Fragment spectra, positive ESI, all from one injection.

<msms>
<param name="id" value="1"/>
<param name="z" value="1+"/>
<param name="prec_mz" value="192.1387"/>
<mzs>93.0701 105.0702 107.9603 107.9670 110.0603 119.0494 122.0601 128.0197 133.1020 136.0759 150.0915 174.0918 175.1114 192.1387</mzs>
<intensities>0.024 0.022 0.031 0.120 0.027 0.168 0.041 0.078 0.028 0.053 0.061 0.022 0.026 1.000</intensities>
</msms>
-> Ion C12H18NO+, likely [M+H]+ of C12H17NO; structure open. RT = 250 s.
Peak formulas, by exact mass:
  93.0701 C7H9+ (loss of C5H9NO)
  105.0702 C8H9+ (loss of C4H9NO)
  110.0603 C6H8NO+ (loss of C6H10)
  119.0494 C8H7O+ (loss of C4H11N)
  122.0601 C7H8NO+ (loss of C5H10)
  133.1020 C10H13+ (loss of C2H5NO)
  136.0759 C8H10NO+ (loss of C4H8)
  150.0915 C9H12NO+ (loss of C3H6)
  175.1114 C12H15O+ (loss of NH3)
  192.1387 C12H18NO+ precursor

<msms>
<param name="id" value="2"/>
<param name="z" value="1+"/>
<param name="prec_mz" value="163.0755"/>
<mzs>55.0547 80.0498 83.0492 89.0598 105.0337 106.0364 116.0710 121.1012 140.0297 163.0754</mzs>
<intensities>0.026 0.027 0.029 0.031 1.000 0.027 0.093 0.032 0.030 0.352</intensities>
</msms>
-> The ion is C10H11O2+. RT = 251 s.
Chance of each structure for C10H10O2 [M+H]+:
  Benzoylacetone, CC(=O)CC(=O)c1ccccc1 (48%)
  Allyl benzoate, C=CCOC(=O)c1ccccc1 (10%)
  other (42%)
Peak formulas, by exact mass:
  105.0337 C7H5O+ (loss of C3H6O)
  163.0754 C10H11O2+ precursor

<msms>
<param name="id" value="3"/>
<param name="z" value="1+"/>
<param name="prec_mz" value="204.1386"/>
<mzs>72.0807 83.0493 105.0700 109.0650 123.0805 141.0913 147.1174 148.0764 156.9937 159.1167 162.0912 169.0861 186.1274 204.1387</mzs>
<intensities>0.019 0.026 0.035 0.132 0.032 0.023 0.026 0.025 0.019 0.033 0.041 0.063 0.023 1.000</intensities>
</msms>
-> The ion is C13H18NO+. RT = 254 s.
Peak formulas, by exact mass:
  72.0807 C4H10N+
  83.0493 C5H7O+
  105.0700 C8H9+ (loss of C5H9NO)
  109.0650 C7H9O+ (loss of C6H9N)
  123.0805 C8H11O+ (loss of C5H7N)
  147.1174 C11H15+ (loss of C2H3NO)
  148.0764 C9H10NO+ (loss of C4H8)
  159.1167 C12H15+ (loss of CH3NO)
  162.0912 C10H12NO+ (loss of C3H6)
  186.1274 C13H16N+ (loss of H2O)
  204.1387 C13H18NO+ precursor

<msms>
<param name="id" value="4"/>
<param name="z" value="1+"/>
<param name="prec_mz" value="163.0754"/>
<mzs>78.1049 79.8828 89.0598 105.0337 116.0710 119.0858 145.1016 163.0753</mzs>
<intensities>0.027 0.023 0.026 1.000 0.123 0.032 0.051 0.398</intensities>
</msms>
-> The ion is C10H11O2+. RT = 257 s.
Chance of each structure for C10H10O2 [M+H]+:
  Benzoylacetone, CC(=O)CC(=O)c1ccccc1 (48%)
  Allyl benzoate, C=CCOC(=O)c1ccccc1 (10%)
  other (42%)
Peak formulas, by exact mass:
  105.0337 C7H5O+ (loss of C3H6O)
  163.0753 C10H11O2+ precursor

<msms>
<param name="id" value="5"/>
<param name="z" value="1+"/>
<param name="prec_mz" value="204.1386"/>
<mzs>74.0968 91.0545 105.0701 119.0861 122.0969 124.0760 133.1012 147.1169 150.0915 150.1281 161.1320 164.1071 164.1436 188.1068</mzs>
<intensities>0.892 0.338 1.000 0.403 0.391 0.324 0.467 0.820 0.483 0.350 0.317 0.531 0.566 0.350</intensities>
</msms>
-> The ion is C13H18NO+. RT = 253 s.
Peak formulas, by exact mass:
  74.0968 C4H12N+
  91.0545 C7H7+
  105.0701 C8H9+ (loss of C5H9NO)
  119.0861 C9H11+ (loss of C4H7NO)
  122.0969 C8H12N+ (loss of C5H6O)
  124.0760 C7H10NO+ (loss of C6H8)
  133.1012 C10H13+ (loss of C3H5NO)
  147.1169 C11H15+ (loss of C2H3NO)
  150.0915 C9H12NO+ (loss of C4H6)
  150.1281 C10H16N+ (loss of C3H2O)
  161.1320 C12H17+ (loss of HNCO)
  164.1071 C10H14NO+ (loss of C3H4)
  188.1068 C12H14NO+ (loss of CH4)

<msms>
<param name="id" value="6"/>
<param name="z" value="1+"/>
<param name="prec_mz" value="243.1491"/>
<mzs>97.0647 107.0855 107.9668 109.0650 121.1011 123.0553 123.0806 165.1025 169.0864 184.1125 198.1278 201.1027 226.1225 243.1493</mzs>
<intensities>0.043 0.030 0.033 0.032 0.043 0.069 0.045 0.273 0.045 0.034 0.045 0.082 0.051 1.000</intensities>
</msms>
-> Ion C15H19N2O+, likely [M+H]+ of C15H18N2O; structure open. RT = 251 s.
Peak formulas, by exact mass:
  97.0647 C6H9O+
  107.0855 C8H11+
  109.0650 C7H9O+
  121.1011 C9H13+
  123.0553 C6H7N2O+
  123.0806 C8H11O+
  165.1025 C9H13N2O+ (loss of C6H6)
  184.1125 C13H14N+ (loss of C2H5NO)
  198.1278 C14H16N+ (loss of CH3NO)
  201.1027 C12H13N2O+ (loss of C3H6)
  226.1225 C15H16NO+ (loss of NH3)
  243.1493 C15H19N2O+ precursor

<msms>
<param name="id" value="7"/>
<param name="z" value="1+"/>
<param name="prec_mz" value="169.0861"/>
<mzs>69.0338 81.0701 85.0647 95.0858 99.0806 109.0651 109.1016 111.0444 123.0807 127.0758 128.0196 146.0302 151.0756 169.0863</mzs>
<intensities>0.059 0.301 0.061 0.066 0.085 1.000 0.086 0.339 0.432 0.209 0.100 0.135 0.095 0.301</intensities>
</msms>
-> The ion is C9H13O3+. RT = 254 s.
Peak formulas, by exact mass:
  69.0338 C4H5O+
  81.0701 C6H9+ (loss of C3H4O3)
  85.0647 C5H9O+ (loss of C4H4O2)
  95.0858 C7H11+ (loss of C2H2O3)
  99.0806 C6H11O+ (loss of C3H2O2)
  109.0651 C7H9O+ (loss of C2H4O2)
  111.0444 C6H7O2+ (loss of C3H6O)
  123.0807 C8H11O+ (loss of CH2O2)
  127.0758 C7H11O2+ (loss of C2H2O)
  151.0756 C9H11O2+ (loss of H2O)
  169.0863 C9H13O3+ precursor

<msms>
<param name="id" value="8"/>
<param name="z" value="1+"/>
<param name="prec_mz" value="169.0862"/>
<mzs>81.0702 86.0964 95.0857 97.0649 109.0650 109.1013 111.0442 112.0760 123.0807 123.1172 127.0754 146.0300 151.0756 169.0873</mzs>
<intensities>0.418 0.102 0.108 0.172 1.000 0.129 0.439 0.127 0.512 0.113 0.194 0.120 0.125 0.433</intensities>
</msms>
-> Formula only (level 4): ion C9H13O3+; adduct uncertain. RT = 249 s.
Peak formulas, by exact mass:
  81.0702 C6H9+ (loss of C3H4O3)
  95.0857 C7H11+ (loss of C2H2O3)
  97.0649 C6H9O+ (loss of C3H4O2)
  109.0650 C7H9O+ (loss of C2H4O2)
  111.0442 C6H7O2+ (loss of C3H6O)
  123.0807 C8H11O+ (loss of CH2O2)
  127.0754 C7H11O2+ (loss of C2H2O)
  151.0756 C9H11O2+ (loss of H2O)
  169.0873 C9H13O3+ precursor

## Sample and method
Sample origin: Homo sapiens
Mass spectrometer: Q Exactive
This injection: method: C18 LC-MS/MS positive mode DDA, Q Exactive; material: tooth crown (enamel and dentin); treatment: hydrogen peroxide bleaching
Study: phase 3 300 human teeth samples
MassIVE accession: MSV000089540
